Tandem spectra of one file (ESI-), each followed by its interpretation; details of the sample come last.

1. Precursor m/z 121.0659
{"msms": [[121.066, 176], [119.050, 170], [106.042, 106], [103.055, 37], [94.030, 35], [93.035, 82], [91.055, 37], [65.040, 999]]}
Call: Composition C8H9O-; not identified further. Collision energy 27.5.
Annotated peaks: 121.066 precursor | 106.042 C7H6O-• | 93.035 C6H5O- | 65.040 C5H5-

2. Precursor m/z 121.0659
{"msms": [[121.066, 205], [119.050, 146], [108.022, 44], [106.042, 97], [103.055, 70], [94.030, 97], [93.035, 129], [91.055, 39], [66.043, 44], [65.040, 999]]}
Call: Composition C8H9O-; not identified further. Collision energy 27.5.
Annotated peaks: 121.066 precursor | 103.055 C8H7- | 93.035 C6H5O- | 65.040 C5H5-

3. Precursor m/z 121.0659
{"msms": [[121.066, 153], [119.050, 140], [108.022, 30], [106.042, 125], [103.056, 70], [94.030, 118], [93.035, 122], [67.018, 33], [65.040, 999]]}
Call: Composition C8H9O-; not identified further. Collision energy 27.5.
Annotated peaks: 121.066 precursor | 106.042 C7H6O-• | 103.056 C8H7- | 93.035 C6H5O- | 65.040 C5H5-

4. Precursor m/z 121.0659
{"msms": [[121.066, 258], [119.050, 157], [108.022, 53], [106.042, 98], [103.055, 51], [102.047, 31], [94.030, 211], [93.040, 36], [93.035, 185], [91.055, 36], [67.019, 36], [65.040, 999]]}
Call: Composition C8H9O-; not identified further. Collision energy 27.5.
Annotated peaks: 121.066 precursor | 103.055 C8H7- | 93.035 C6H5O- | 65.040 C5H5-

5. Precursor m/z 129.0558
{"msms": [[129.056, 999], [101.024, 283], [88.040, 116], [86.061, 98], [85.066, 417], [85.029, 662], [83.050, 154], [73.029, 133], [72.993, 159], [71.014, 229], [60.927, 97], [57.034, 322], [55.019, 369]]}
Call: Composition C6H9O3-; not identified further. Collision energy 27.5.
Annotated peaks: 129.056 precursor | 101.024 C4H5O3- | 85.066 C5H9O- | 85.029 C4H5O2- | 83.050 C5H7O- | 73.029 C3H5O2- | 72.993 C2HO3- | 71.014 C3H3O2- | 57.034 C3H5O- | 55.019 C3H3O-

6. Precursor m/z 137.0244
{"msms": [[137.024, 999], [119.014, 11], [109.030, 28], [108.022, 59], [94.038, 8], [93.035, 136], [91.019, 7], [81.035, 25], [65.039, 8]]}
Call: Composition C7H5O3-; not identified further. Collision energy 27.5.
Annotated peaks: 137.024 precursor | 109.030 C6H5O2- | 108.022 C6H4O2-• | 93.035 C6H5O- | 81.035 C5H5O- | 65.039 C5H5-

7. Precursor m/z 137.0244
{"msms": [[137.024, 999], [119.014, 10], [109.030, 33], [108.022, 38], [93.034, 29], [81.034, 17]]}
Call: Composition C7H5O3-; not identified further. Collision energy 27.5.
Annotated peaks: 137.024 precursor | 109.030 C6H5O2- | 108.022 C6H4O2-• | 93.034 C6H5O- | 81.034 C5H5O-

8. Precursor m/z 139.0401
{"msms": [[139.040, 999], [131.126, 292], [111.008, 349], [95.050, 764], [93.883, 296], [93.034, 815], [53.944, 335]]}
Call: Composition C7H7O3-; not identified further. Collision energy 27.5.
Annotated peaks: 139.040 precursor | 111.008 C5H3O3- | 95.050 C6H7O- | 93.034 C6H5O-

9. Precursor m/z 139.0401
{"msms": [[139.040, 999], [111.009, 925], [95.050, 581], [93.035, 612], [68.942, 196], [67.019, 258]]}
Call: Composition C7H7O3-; not identified further. Collision energy 27.5.
Annotated peaks: 139.040 precursor | 111.009 C5H3O3- | 95.050 C6H7O- | 93.035 C6H5O- | 67.019 C4H3O-

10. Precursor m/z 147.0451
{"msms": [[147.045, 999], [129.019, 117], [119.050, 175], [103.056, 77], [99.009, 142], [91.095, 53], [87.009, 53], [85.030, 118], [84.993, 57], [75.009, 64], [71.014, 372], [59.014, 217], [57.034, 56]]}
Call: Composition C9H7O2-; not identified further. Collision energy 27.5.
Annotated peaks: 147.045 precursor | 119.050 C8H7O- | 103.056 C8H7- | 71.014 C3H3O2- | 59.014 C2H3O2-

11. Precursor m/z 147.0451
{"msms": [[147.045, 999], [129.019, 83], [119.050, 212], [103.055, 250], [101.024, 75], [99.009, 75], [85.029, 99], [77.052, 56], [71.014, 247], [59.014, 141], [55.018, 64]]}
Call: Composition C9H7O2-; not identified further. Collision energy 27.5.
Annotated peaks: 147.045 precursor | 119.050 C8H7O- | 103.055 C8H7- | 71.014 C3H3O2- | 59.014 C2H3O2- | 55.018 C3H3O-

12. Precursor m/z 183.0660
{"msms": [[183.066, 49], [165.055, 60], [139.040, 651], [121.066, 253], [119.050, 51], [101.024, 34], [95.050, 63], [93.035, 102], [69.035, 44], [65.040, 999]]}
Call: Composition C9H11O4-; not identified further. Collision energy 27.5.
Annotated peaks: 183.066 precursor | 165.055 C9H9O3- | 139.040 C7H7O3- | 121.066 C8H9O- | 119.050 C8H7O- | 95.050 C6H7O- | 93.035 C6H5O- | 69.035 C4H5O- | 65.040 C5H5-

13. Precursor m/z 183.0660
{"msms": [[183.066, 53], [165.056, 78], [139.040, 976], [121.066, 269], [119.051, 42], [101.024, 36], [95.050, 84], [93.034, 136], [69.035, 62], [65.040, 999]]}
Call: Composition C9H11O4-; not identified further. Collision energy 27.5.
Annotated peaks: 183.066 precursor | 165.056 C9H9O3- | 139.040 C7H7O3- | 121.066 C8H9O- | 119.051 C8H7O- | 95.050 C6H7O- | 93.034 C6H5O- | 69.035 C4H5O- | 65.040 C5H5-

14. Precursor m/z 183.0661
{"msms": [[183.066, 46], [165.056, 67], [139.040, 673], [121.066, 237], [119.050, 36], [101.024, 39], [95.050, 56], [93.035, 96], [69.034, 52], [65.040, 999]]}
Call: Composition C9H11O4-; not identified further. Collision energy 27.5.
Annotated peaks: 183.066 precursor | 165.056 C9H9O3- | 139.040 C7H7O3- | 121.066 C8H9O- | 95.050 C6H7O- | 93.035 C6H5O- | 69.034 C4H5O- | 65.040 C5H5-

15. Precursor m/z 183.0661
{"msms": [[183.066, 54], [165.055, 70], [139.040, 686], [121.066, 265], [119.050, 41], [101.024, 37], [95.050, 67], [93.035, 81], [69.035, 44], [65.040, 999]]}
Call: Composition C9H11O4-; not identified further. Collision energy 27.5.
Annotated peaks: 183.066 precursor | 165.055 C9H9O3- | 139.040 C7H7O3- | 121.066 C8H9O- | 119.050 C8H7O- | 95.050 C6H7O- | 93.035 C6H5O- | 69.035 C4H5O- | 65.040 C5H5-

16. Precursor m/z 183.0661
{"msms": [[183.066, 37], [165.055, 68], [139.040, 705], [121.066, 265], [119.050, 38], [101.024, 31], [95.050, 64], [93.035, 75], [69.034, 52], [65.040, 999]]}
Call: Composition C9H11O4-; not identified further. Collision energy 27.5.
Annotated peaks: 183.066 precursor | 165.055 C9H9O3- | 139.040 C7H7O3- | 121.066 C8H9O- | 95.050 C6H7O- | 93.035 C6H5O- | 69.034 C4H5O- | 65.040 C5H5-

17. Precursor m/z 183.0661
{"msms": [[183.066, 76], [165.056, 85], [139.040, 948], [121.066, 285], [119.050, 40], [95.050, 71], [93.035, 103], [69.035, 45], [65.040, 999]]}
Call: Composition C9H11O4-; not identified further. Collision energy 27.5.
Annotated peaks: 183.066 precursor | 165.056 C9H9O3- | 139.040 C7H7O3- | 121.066 C8H9O- | 119.050 C8H7O- | 95.050 C6H7O- | 93.035 C6H5O- | 69.035 C4H5O- | 65.040 C5H5-

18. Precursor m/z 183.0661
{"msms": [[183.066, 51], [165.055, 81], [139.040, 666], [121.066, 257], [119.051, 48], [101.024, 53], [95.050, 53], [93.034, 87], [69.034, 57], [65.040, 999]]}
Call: Composition C9H11O4-; not identified further. Collision energy 27.5.
Annotated peaks: 183.066 precursor | 165.055 C9H9O3- | 139.040 C7H7O3- | 121.066 C8H9O- | 119.051 C8H7O- | 101.024 C4H5O3- | 95.050 C6H7O- | 93.034 C6H5O- | 69.034 C4H5O- | 65.040 C5H5-

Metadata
Study organism: Forsythia viridissima
Instrument: Q Exactive
Study: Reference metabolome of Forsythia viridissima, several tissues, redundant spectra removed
